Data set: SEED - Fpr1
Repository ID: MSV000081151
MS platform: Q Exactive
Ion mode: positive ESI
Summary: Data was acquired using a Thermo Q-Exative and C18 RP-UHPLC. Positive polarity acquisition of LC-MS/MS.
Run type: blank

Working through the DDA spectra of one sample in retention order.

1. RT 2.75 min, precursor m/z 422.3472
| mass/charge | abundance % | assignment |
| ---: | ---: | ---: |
| 156.1383 | 100 | C9H18NO+ |
| 57.0703 | 100 | C4H9+ |
| 195.1225 | 60 | C8H19O5+ |
| 89.0598 | 50 |  |
| 73.0286 | 42 | C3H5O2+ |
| 133.0859 | 27 |  |
| 71.0858 | 26 | C5H11+ |
| 85.1012 | 18 | C6H13+ |
| 100.0756 | 15 |  |
| 377.3264 | 10 | C21H45O5+ |
Best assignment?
The ion is C22H48NO6+. Likely class: Carboxylic acids and derivatives.

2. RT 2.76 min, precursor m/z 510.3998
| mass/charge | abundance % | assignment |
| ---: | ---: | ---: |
| 89.0597 | 100 | C4H9O2+ |
| 73.0286 | 66 | C3H5O2+ |
| 133.0858 | 48 | C6H13O3+ |
| 71.0857 | 33 | C5H11+ |
| 57.0703 | 23 | C4H9+ |
| 283.1750 | 22 | C12H27O7+ |
| 177.1120 | 17 | C8H17O4+ |
| 85.1012 | 15 | C6H13+ |
| 73.0651 | 8 | C4H9O+ |
| 465.3788 | 7 | C25H53O7+ |
Which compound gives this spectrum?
Likely formula C26H52O8 ([M+NH4]+, ion C26H56NO8+). Likely class: Carboxylic acids and derivatives.
Structure candidates for C26H52O8 [M+NH4]+, most likely first: CCCCCCCCCCCCCOCCOCCOCCOCCOCCOCCOC=O (in silico): 0.05; CCCCCCCCCCCCCC(=O)OCCOCCOCCOCCOCCOCCO: 0.05; other: 0.90

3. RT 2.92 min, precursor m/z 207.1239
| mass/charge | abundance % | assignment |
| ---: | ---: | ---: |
| 165.1134 | 100 | C8H13N4+ |
| 124.0868 | 27 | C6H10N3+ |
| 207.1241 | 24 | C10H15N4O+ (precursor) |
| 83.0605 | 22 | C4H7N2+ |
| 148.0870 | 9 | C8H10N3+ |
| 73.0650 | 8 | C4H9O+ |
| 166.0968 | 7 | C8H12N3O+ |
| 84.9598 | 6 |  |
| 80.9482 | 4 |  |
| 141.1577 | 4 |  |
Identity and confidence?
The ion is C10H15N4O+.

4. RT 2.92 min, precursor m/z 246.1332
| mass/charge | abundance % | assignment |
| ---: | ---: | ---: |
| 87.0441 | 100 | C4H7O2+ |
| 101.0598 | 48 | C5H9O2+ |
| 172.0964 | 28 | C8H14NO3+ |
| 186.1125 | 27 | C9H16NO3+ |
| 124.0870 | 23 |  |
| 201.0012 | 5 |  |
| 239.2760 | 5 |  |
| 243.0253 | 5 |  |
What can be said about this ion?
Likely formula C11H19NO5 ([M+H]+, ion C11H20NO5+). Likely class: Carboxylic acids and derivatives.
Structure candidates for C11H19NO5 [M+H]+, most likely first: CCC(=O)OCCN(CCOC(C)=O)C(C)=O (in silico): 0.14; CCC(=O)N(CCOC(C)=O)CCOC(C)=O (in silico): 0.05; other: 0.81

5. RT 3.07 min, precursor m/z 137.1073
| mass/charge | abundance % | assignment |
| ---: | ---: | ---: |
| 137.1072 | 100 | C8H13N2+ (precursor) |
| 94.0650 | 5 | C6H8N+ |
| 97.0759 | 5 | C5H9N2+ |
| 96.0810 | 3 | C6H10N+ |
| 119.0610 | 3 |  |
| 129.1696 | 3 |  |
What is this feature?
The ion is C8H13N2+.

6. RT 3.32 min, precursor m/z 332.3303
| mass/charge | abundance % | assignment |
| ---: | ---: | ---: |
| 332.3308 | 100 | C23H42N+ (precursor) |
| 91.0542 | 42 | C7H7+ |
| 240.2688 | 27 | C16H34N+ |
| 58.0657 | 25 | C3H8N+ |
| 119.9079 | 5 |  |
| 155.9090 | 4 |  |
| 156.0927 | 4 |  |
| 224.1830 | 4 |  |
| 58.0195 | 3 |  |
Annotation?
Benzyl-dimethyl-tetradecylammonium, CCCCCCCCCCCCCC[N+](C)(C)Cc1ccccc1 or a close isomer (C23H42N, [M]+). Likely class: Benzene and substituted derivatives.
Structure candidates for C23H42N [M]+, most likely first: Benzyl-dimethyl-tetradecylammonium, CCCCCCCCCCCCCC[N+](C)(C)Cc1ccccc1: 0.47; other: 0.53

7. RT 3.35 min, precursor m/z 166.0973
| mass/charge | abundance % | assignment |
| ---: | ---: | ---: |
| 124.0869 | 100 | C6H10N3+ |
| 166.0973 | 41 | C8H12N3O+ (precursor) |
| 87.0441 | 29 |  |
| 125.0821 | 11 |  |
| 125.0708 | 7 | C6H9N2O+ |
| 148.0873 | 3 |  |
| 83.0604 | 3 |  |
Best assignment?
Likely formula C8H11N3O ([M+H]+, ion C8H12N3O+).
Structure candidates for C8H11N3O [M+H]+, most likely first: N-(2,5-dimethylpyrimidin-4-yl)acetamide, CC(=O)Nc1nc(C)ncc1C (in silico): 0.07; N-(4,6-dimethylpyrimidin-2-yl)acetamide, CC(=O)Nc1nc(C)cc(C)n1: 0.05; other: 0.88

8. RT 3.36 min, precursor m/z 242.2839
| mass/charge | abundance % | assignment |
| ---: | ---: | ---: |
| 242.2841 | 100 | C16H36N+ (precursor) |
| 57.0704 | 20 | C4H9+ |
| 71.0860 | 6 | C5H11+ |
| 213.1843 | 3 |  |
| 73.0607 | 3 |  |
Annotation?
The ion is C16H36N+. Likely class: Organonitrogen compounds.

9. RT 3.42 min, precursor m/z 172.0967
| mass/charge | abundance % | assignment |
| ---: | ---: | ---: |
| 87.0441 | 100 | C4H7O2+ |
| 172.0969 | 24 | C8H14NO3+ (precursor) |
| 89.0710 | 10 |  |
| 72.0446 | 5 | C3H6NO+ |
| 130.0613 | 5 |  |
| 130.1590 | 4 |  |
| 86.0600 | 4 |  |
| 100.1123 | 3 |  |
| 88.0474 | 3 |  |
| 62.9821 | 2 |  |
What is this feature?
The ion is C8H14NO3+.

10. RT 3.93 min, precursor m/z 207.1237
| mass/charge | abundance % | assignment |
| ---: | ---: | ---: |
| 165.1135 | 100 | C8H13N4+ |
| 124.0868 | 31 | C6H10N3+ |
| 148.0871 | 24 | C8H10N3+ |
| 207.1245 | 22 | C10H15N4O+ (precursor) |
| 166.0977 | 20 | C8H12N3O+ |
| 83.0603 | 12 | C4H7N2+ |
| 73.0651 | 8 | C4H9O+ |
| 124.0950 | 6 |  |
| 116.0523 | 6 |  |
| 97.0160 | 5 |  |
What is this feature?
Likely formula C10H14N4O ([M+H]+, ion C10H15N4O+).

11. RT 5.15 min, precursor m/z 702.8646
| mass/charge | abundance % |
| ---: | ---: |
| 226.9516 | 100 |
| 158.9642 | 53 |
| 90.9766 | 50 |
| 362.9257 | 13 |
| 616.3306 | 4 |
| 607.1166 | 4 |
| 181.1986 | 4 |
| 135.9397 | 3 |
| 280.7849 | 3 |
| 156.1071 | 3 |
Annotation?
No confident match or formula.

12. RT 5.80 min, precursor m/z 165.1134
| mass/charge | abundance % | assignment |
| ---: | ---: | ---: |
| 148.0868 | 100 | C8H10N3+ |
| 107.0603 | 87 | C6H7N2+ |
| 124.0869 | 72 | C6H10N3+ |
| 165.1136 | 47 | C8H13N4+ (precursor) |
| 83.0604 | 17 | C4H7N2+ |
| 87.0441 | 16 |  |
| 125.0821 | 13 | C5H9N4+ |
| 125.0710 | 6 |  |
| 149.0905 | 5 |  |
| 66.0341 | 5 | C4H4N+ |
Best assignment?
The ion is C8H13N4+.

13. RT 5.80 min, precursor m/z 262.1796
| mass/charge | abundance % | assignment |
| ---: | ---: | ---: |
| 262.1797 | 100 | C16H24NO2+ (precursor) |
| 58.0656 | 28 | C3H8N+ |
| 57.0703 | 7 | C4H9+ |
| 189.0908 | 6 | C12H13O2+ |
| 245.1539 | 4 | C16H21O2+ |
| 138.1025 | 3 |  |
| 124.0869 | 2 |  |
| 149.0594 | 2 | C9H9O2+ |
| 161.0960 | 2 | C11H13O+ |
| 205.1230 | 1 | C13H17O2+ |
Annotation?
The ion is C16H24NO2+.
